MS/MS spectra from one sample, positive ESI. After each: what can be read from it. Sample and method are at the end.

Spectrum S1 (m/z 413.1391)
136.0607; 100
162.0417; 54 (C6H4N5O+)
281.0977; 23
137.0626; 7
169.0965; 6
163.0466; 6
232.0736; 4
250.0883; 4
162.0084; 4
120.0660; 4 (C4H10NO3+)
278.0887; 3
282.1182; 3
157.0910; 3
207.0369; 3
137.0267; 3
170.0885; 3
234.0744; 3
398.0611; 3
184.0702; 3
130.0956; 3
116.0692; 3
189.0696; 3
264.1229; 3
143.0954; 2
126.0695; 2
153.0382; 2
220.1133; 2
289.1009; 2
Interpretation: Formula C15H20N6O8, ion [M+H]+. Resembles N6-Threonylcarbamoyladenosine (CC(O)C(NC(=O)Nc1ncnc2c1ncn2C1OC(CO)C(O)C1O)C(=O)O) but not peak for peak; possibly an isomer. Class: Nucleosides, nucleotides, and analogues / Purine nucleosides. tR 139 s.

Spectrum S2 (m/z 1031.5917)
498.2859; 100
462.2647; 93
480.2757; 89
1031.5922; 67 (C52H91N2O14S2+ (precursor))
516.2966; 55
499.2900; 29
463.2690; 27
481.2788; 26
517.3004; 16
500.2868; 8
464.2666; 8
482.2775; 7
1013.5818; 6 (C52H89N2O13S2+ (loss of H2O))
337.2500; 5
518.2977; 5
1029.5769; 5
514.2811; 4
1014.5858; 4
478.2604; 2
Interpretation: Composition C52H91N2O14S2+; not identified further. Class: Steroids and steroid derivatives. tR 221 s.

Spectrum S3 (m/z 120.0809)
103.0544; 100 (C8H7+ (loss of NH3))
120.0825; 23
102.0466; 22
118.0644; 12
104.0570; 10
118.0873; 5
118.0446; 4
Interpretation: Composition C8H10N+; not identified further. tR 29 s.

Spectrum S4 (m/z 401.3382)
365.3192; 100 (C27H41+ (loss of 2 H2O))
145.1027; 75 (C11H13+)
257.2247; 71 (C19H29+)
383.3258; 66
159.1168; 63 (C12H15+)
147.1153; 59 (C11H15+)
211.1450; 50
161.1300; 48
253.1957; 44
119.0886; 42
107.0889; 41
271.2392; 41 (C20H31+)
227.1799; 39 (C17H23+)
133.1032; 38
109.1000; 35 (C8H13+)
197.1316; 35 (C15H17+)
201.1654; 33 (C15H21+)
163.1517; 32
135.1171; 31 (C10H15+)
187.1486; 31 (C14H19+)
215.1763; 31
199.1419; 30
171.1158; 30 (C13H15+)
225.1584; 29
95.0852; 29 (C7H11+)
253.1631; 28
131.0799; 28
335.2322; 28
Interpretation: Composition C27H45O2+; not identified further. Class: Steroids and steroid derivatives. tR 318 s.

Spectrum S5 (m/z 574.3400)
126.0215; 100 (C2H8NO3S+)
502.2953; 92 (C29H44NO4S+ (loss of H8O4))
520.3077; 76 (C29H46NO5S+ (loss of 3 H2O))
253.1937; 66 (C19H25+)
504.3150; 58
250.1092; 54
377.2796; 44 (C27H37O+)
251.1785; 42
159.1160; 40 (C12H15+)
395.2904; 36 (C27H39O2+)
518.2888; 34
503.2983; 30
393.2727; 28
321.2567; 27
225.1622; 27 (C17H21+)
521.3122; 27
236.0613; 27
145.1004; 26 (C11H13+)
211.1477; 26 (C16H19+)
269.1877; 25
157.1017; 23
213.1640; 23 (C16H21+)
197.1320; 21
169.1002; 21
379.3025; 20
375.2657; 20
500.2762; 20
554.2480; 19
Interpretation: C29H51NO8S, [M+H]+: C12(C)CCC(O)CC1CC(O)C1C2CC(O)C2(C)C(C(C)CCC(O)C(C)C(=O)NCCS(=O)(=O)O)CCC12 or an isomer (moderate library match). tR 255 s.

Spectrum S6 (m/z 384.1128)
252.0730; 100 (C9H10N5O4+)
234.0627; 27
162.0789; 27
192.0508; 21
188.0596; 12
253.0717; 11
137.0481; 10
136.0568; 10
279.1007; 10
206.0667; 9
203.0544; 8
206.0435; 7
140.0679; 6
189.0616; 6
191.0524; 6
253.0297; 6
254.0823; 6
112.0507; 6
190.0644; 6
234.0313; 5
127.0313; 5
258.0859; 4
168.0492; 4
190.0376; 4
204.1926; 4
162.0328; 4
338.1924; 4
136.0309; 4
Interpretation: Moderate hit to S-N6-succinyladenosine, O=C(O)CC(Nc1ncnc2c1ncn2C1OC(CO)C(O)C1O)C(=O)O; C14H17N5O8 as [M+H]+. The formula is firmer than the structure. Class: Nucleosides, nucleotides, and analogues / Purine nucleosides. tR 45 s.

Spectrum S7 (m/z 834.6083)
373.2727; 100 (C24H37O3+)
355.2614; 99 (C24H35O2+)
374.2762; 27
356.2650; 22
426.3196; 20
371.2585; 14 (C24H35O3+)
391.2823; 8 (C24H39O4+)
424.3060; 7 (C24H42NO5+)
386.2873; 6
427.3243; 5
375.2787; 4
337.2548; 4
353.2482; 3
372.2613; 3
357.2626; 3
425.3132; 3
389.2677; 3
429.2589; 2
319.2367; 2
431.2728; 2
Interpretation: Composition C48H84NO10+; not identified further. Class: Steroids and steroid derivatives. tR 301 s.

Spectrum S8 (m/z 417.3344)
109.1010; 100 (C8H13+)
159.1158; 58 (C12H15+)
381.3135; 57 (C27H41O+ (loss of 2 H2O))
255.2095; 52 (C19H27+)
253.1946; 44
363.3024; 42 (C27H39+ (loss of 3 H2O))
269.1894; 41
213.1622; 36 (C16H21+)
147.1155; 34 (C11H15+)
251.1768; 32
199.1480; 32 (C15H19+)
209.1332; 31 (C16H17+)
201.1611; 31
185.1333; 31 (C14H17+)
145.0996; 27 (C11H13+)
173.1340; 27 (C13H17+)
157.1025; 25 (C12H13+)
187.1473; 25 (C14H19+)
161.1318; 25 (C12H17+)
211.1474; 24 (C16H19+)
225.1636; 23 (C17H21+)
269.2261; 21 (C20H29+)
379.2968; 21
119.0849; 20 (C9H11+)
271.1948; 19
417.3356; 19 (C27H45O3+ (precursor))
256.2112; 18
239.1840; 18
Interpretation: Composition C27H45O3+; not identified further. Class: Steroids and steroid derivatives. tR 352 s.

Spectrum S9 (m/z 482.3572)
184.0721; 100 (C5H15NO4P+)
104.1080; 76 (C5H14NO+)
125.0004; 36 (C2H6O4P+)
308.2929; 28
480.3435; 20
482.3587; 20 (C24H53NO6P+ (precursor))
181.0252; 17 (C5H10O5P+)
240.1006; 12
173.1291; 6
185.0751; 6
309.2929; 5
105.1095; 4
171.1214; 4
227.1784; 3
339.2906; 3
95.0872; 3
147.1160; 3
199.1503; 3
186.0806; 3
383.3401; 3
209.1337; 3
308.2255; 2
187.1477; 2
211.1409; 2
161.1336; 2
133.1030; 2
182.0315; 2
98.9856; 2
Interpretation: Level 3: C24H52NO6P | [M+H]+ | LPC O-16:0 or isomer. Belongs to ether lysophosphatidylcholine. tR 370 s.

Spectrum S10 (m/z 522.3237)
504.3133; 100 (C29H46NO4S+ (loss of H2O))
379.2970; 78 (C27H39O+)
145.1012; 56 (C11H13+)
159.1171; 49 (C12H15+)
126.0220; 47 (C2H8NO3S+)
253.1969; 42
250.1094; 38
505.3141; 36
241.1946; 33 (C18H25+)
213.1634; 32 (C16H21+)
227.1788; 31 (C17H23+)
199.1451; 30
173.1320; 23 (C13H17+)
171.1169; 22 (C13H15+)
380.2982; 21
185.1324; 20 (C14H17+)
255.2090; 18 (C19H27+)
133.1025; 16 (C10H13+)
147.1158; 16 (C11H15+)
187.1480; 16 (C14H19+)
161.1328; 15 (C12H17+)
119.0867; 14 (C9H11+)
269.1902; 13
222.0779; 12
410.2365; 11 (C22H36NO4S+)
143.0839; 11 (C11H11+)
281.2240; 11 (C21H29+)
271.2049; 11 (C19H27O+)
Interpretation: Level 3: related to the [M+H-2H2O]+ ion of Taurocholic acid, CC(CCC(O)=NCCS(=O)(=O)O)C1CCC2C3C(O)CC4CC(O)CCC4(C)C3CC(O)C12C, with +C3H6 (+42.0470 Da). That gives C29H48NO5S+. The scaffold is a hypothesis. tR 286 s.

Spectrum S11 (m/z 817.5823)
355.2611; 100 (C24H35O2+)
373.2700; 67 (C24H37O3+)
356.2664; 27
374.2754; 19
337.2517; 6 (C24H33O+)
245.1560; 4 (C16H21O2+)
371.2568; 4
357.2674; 4
407.2355; 3
Interpretation: Composition C48H81O10+; not identified further. Class: Steroids and steroid derivatives. tR 300 s.
Candidates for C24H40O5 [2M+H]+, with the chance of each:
cholic acid, CC(CCC(=O)O)C1CCC2C3C(O)CC4CC(O)CCC4(C)C3CC(O)C12C: 30%
other: 70%

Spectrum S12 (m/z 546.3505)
487.2770; 100 (C23H45NaO7P+ (loss of C3H9N))
488.2806; 26
104.1068; 24 (C5H14NO+)
341.3022; 19 (C21H41O3+)
146.9816; 18 (C2H5NaO4P+)
546.3535; 9 (C26H54NNaO7P+ (precursor))
342.3063; 5
489.2872; 3
443.2497; 3 (C21H41NaO6P+)
105.1107; 2
Interpretation: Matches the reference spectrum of LPC 18:0: C26H54NO7P, ion [M+Na]+. Class: lysophosphatidylcholine. tR 384 s.

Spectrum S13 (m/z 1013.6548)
496.3383; 100
518.3200; 58
104.1079; 31 (C5H14NO+)
497.3384; 29
184.0718; 23
459.2473; 23
519.3254; 16
460.2481; 6
478.3255; 5
498.3499; 3
520.3266; 3
496.1815; 2
478.2654; 2
497.2493; 2
1013.6425; 2 (C48H100N2NaO14P2+ (precursor))
105.1106; 2
480.2678; 2
313.2751; 2
460.2092; 2
Interpretation: Composition C48H100N2NaO14P2+; not identified further. Class: Glycerophospholipids. tR 356 s.

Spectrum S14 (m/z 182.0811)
136.0759; 100 (C8H10NO+ (loss of CH2O2))
119.0498; 78 (C8H7O+ (loss of CH5NO2))
123.0431; 65 (C7H7O2+ (loss of C2H5NO))
95.0482; 56 (C6H7O+ (loss of C3H5NO2))
147.0390; 18
124.9975; 14
107.0483; 13
137.0766; 10
96.0554; 10
103.0574; 10
98.9841; 8
124.0490; 8
118.0681; 7
165.0380; 7
123.0169; 7
109.0627; 7
120.0518; 5
154.0667; 5
94.9990; 5
118.0494; 5
135.0661; 5
106.0687; 4
125.0590; 4
136.1123; 4
97.0498; 4
119.0187; 4
125.0348; 4
100.0714; 4
Interpretation: Level 3: C9H11NO3 | [M+H]+ | Tyrosine or isomer | NC(Cc1ccc(O)cc1)C(=O)O Ambiguous: o-Tyrosine (NC(Cc1ccccc1O)C(=O)O) fits too. Compound class: Carboxylic acids and derivatives. tR 32 s.

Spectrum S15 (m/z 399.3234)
381.3142; 100 (C27H41O+ (loss of H2O))
213.1635; 99 (C16H21+)
199.1463; 76 (C15H19+)
325.2432; 67
145.1022; 58 (C11H13+)
255.2115; 54 (C19H27+)
307.2293; 53
227.1787; 52 (C17H23+)
293.2123; 51
201.1627; 48 (C15H21+)
159.1168; 45 (C12H15+)
133.1015; 40 (C10H13+)
147.1161; 37 (C11H15+)
107.0854; 37 (C8H11+)
185.1329; 34 (C14H17+)
187.1478; 34 (C14H19+)
363.2993; 34
119.0868; 32 (C9H11+)
269.1899; 30 (C19H25O+)
353.3150; 29
171.1153; 28 (C13H15+)
161.1314; 27 (C12H17+)
382.3179; 27
231.1726; 26 (C16H23O+)
109.1027; 26 (C8H13+)
211.1467; 25 (C16H19+)
173.1227; 24
215.1758; 23
Interpretation: Composition C27H43O2+; not identified further. Class: Steroids and steroid derivatives. tR 281 s.
Candidates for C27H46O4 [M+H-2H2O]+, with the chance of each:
3alpha,7alpha,12alpha-trihydroxy-5beta-cholestan-26-al, CC(C=O)CCCC(C)C1CCC2C3C(O)CC4CC(O)CCC4(C)C3CC(O)C12C: 15%
other: 85%

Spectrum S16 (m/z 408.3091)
337.2525; 100 (C24H33O+ (loss of H9NO3))
354.2777; 87 (C24H36NO+ (loss of 3 H2O))
227.1424; 59
319.2400; 55 (C24H31+ (loss of H11NO4))
209.1317; 52 (C16H17+)
199.1471; 45 (C15H19+)
213.1630; 44 (C16H21+)
211.1482; 34 (C16H19+)
159.1171; 28 (C12H15+)
355.2762; 28
338.2559; 27
185.1329; 26 (C14H17+)
227.1776; 25
225.1622; 21
295.2419; 19 (C22H31+)
229.1585; 18
243.1745; 17
171.1168; 17 (C13H15+)
241.1917; 16
147.1159; 16 (C11H15+)
145.1002; 16 (C11H13+)
161.1332; 16 (C12H17+)
183.1164; 15 (C14H15+)
157.1024; 15 (C12H13+)
173.1337; 15 (C13H17+)
320.2429; 15
201.1614; 15 (C15H21+)
372.2888; 14 (C24H38NO2+ (loss of 2 H2O))
Interpretation: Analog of glycocholic acid (CC(CCC(=O)NCC(=O)O)C1CCC2C3C(O)CC4CC(O)CCC4(C)C3CC(O)C12C); mass difference -58.0055, -C2H2O2. That gives C24H41NO4 ([M+H]+). The formula is firmer than the structure. tR 275 s.

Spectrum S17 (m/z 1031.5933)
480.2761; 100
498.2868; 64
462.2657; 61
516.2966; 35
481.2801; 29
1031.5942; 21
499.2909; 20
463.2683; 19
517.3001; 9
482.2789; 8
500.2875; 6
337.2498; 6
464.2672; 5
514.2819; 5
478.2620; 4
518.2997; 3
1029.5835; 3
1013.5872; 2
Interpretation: Composition C52H91N2O14S2+; not identified further. Class: Steroids and steroid derivatives. tR 254 s.

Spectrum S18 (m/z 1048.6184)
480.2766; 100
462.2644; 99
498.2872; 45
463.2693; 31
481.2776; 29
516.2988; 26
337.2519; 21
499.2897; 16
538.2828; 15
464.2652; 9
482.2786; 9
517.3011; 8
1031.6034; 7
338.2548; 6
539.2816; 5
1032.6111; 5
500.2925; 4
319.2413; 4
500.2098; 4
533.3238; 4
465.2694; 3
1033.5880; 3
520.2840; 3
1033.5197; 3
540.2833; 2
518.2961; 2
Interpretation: Composition C52H94N3O14S2+; not identified further. Another ion of the same compound would help confirm this. tR 244 s.

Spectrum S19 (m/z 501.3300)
126.0214; 100 (C2H8NO3S+)
466.2932; 73 (C26H44NO4S+ (loss of H2O + NH3))
341.2823; 38
323.2720; 27
467.3025; 21
208.0651; 19 (C7H14NO4S+)
148.0037; 16
482.2948; 15
177.1269; 13 (C12H17O+)
163.1481; 13 (C12H19+)
149.1330; 12 (C11H17+)
161.1316; 12 (C12H17+)
339.2661; 12
464.2849; 12
213.1628; 11 (C16H21+)
175.1473; 11 (C13H19+)
201.1645; 10 (C15H21+)
324.2751; 10
342.2872; 10
215.1764; 10 (C11H23N2O2+)
135.1166; 9 (C10H15+)
121.1008; 9 (C9H13+)
321.2522; 9 (C19H33N2O2+)
217.1924; 8 (C11H25N2O2+)
468.2961; 8
203.1796; 7 (C15H23+)
229.1610; 7 (C13H25OS+)
187.1472; 7 (C14H19+)
Interpretation: [M+NH4]+ of C26H45NO5S: Taurolithocholic acid, CC(CCC(=O)NCCS(=O)(=O)O)C1CCC2C3CCC4CC(O)CCC4(C)C3CCC12C, or an isomer much like it. Class: Steroids and steroid derivatives. tR 311 s.
Candidates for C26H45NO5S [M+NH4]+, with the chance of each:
Taurolithocholic acid, CC(CCC(=O)NCCS(=O)(=O)O)C1CCC2C3CCC4CC(O)CCC4(C)C3CCC12C: 41%
CC(CCC(=O)NCCS(=O)(=O)O)C1CCC2C3CCC4CC(O)CCC4(C)C3CC(C)C12: 3%
other: 56%

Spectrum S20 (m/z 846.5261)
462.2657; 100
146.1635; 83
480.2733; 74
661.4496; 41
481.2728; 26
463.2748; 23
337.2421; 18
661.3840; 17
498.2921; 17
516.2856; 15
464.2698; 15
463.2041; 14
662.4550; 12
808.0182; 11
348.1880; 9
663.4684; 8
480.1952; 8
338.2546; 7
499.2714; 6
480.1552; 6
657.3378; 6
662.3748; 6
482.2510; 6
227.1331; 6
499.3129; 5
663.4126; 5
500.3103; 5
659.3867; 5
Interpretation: No confident match or formula. tR 229 s.

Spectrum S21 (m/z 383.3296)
365.3175; 100 (C27H41+ (loss of H2O))
281.2253; 39 (C21H29+)
213.1628; 32 (C16H21+)
255.2071; 32
199.1481; 30 (C15H19+)
227.1783; 30 (C17H23+)
201.1638; 27 (C15H21+)
159.1166; 26 (C12H15+)
366.3212; 26
253.1945; 25 (C19H25+)
173.1324; 23 (C13H17+)
215.1773; 22 (C16H23+)
147.1167; 22 (C11H15+)
254.2012; 21
145.1010; 19 (C11H13+)
239.1791; 16 (C18H23+)
187.1471; 15 (C14H19+)
185.1324; 15 (C14H17+)
171.1155; 15 (C13H15+)
161.1301; 14
109.1015; 14 (C8H13+)
383.3273; 13 (C27H43O+ (precursor))
257.2267; 13 (C19H29+)
282.2287; 13
107.0854; 12 (C8H11+)
133.1006; 12 (C10H13+)
157.1021; 12 (C12H13+)
105.0700; 11 (C8H9+)
Interpretation: Composition C27H43O+; not identified further. Class: Steroids and steroid derivatives. tR 314 s.

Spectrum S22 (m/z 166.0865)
120.0806; 100 (C8H10N+ phenylalanine immonium)
103.0540; 83 (C8H7+ (loss of CH5NO2))
121.0845; 15
95.0611; 12
104.0561; 4
105.0683; 3
119.0693; 3
102.0467; 3
118.0685; 3
139.1089; 2
Interpretation: [M+H]+ of C9H11NO2: Phenylalanine, NC(Cc1ccccc1)C(=O)O. Class: Carboxylic acids and derivatives. tR 57 s.
Candidates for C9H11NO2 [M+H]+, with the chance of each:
Phenylalanine, NC(Cc1ccccc1)C(=O)O: 91%
other: 9%

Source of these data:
Source given for the study: animalia
MS platform: maXis
Preparation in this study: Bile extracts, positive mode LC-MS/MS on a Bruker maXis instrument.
Material: bile
Method: positive mode LC-MS/MS, maXis
Study: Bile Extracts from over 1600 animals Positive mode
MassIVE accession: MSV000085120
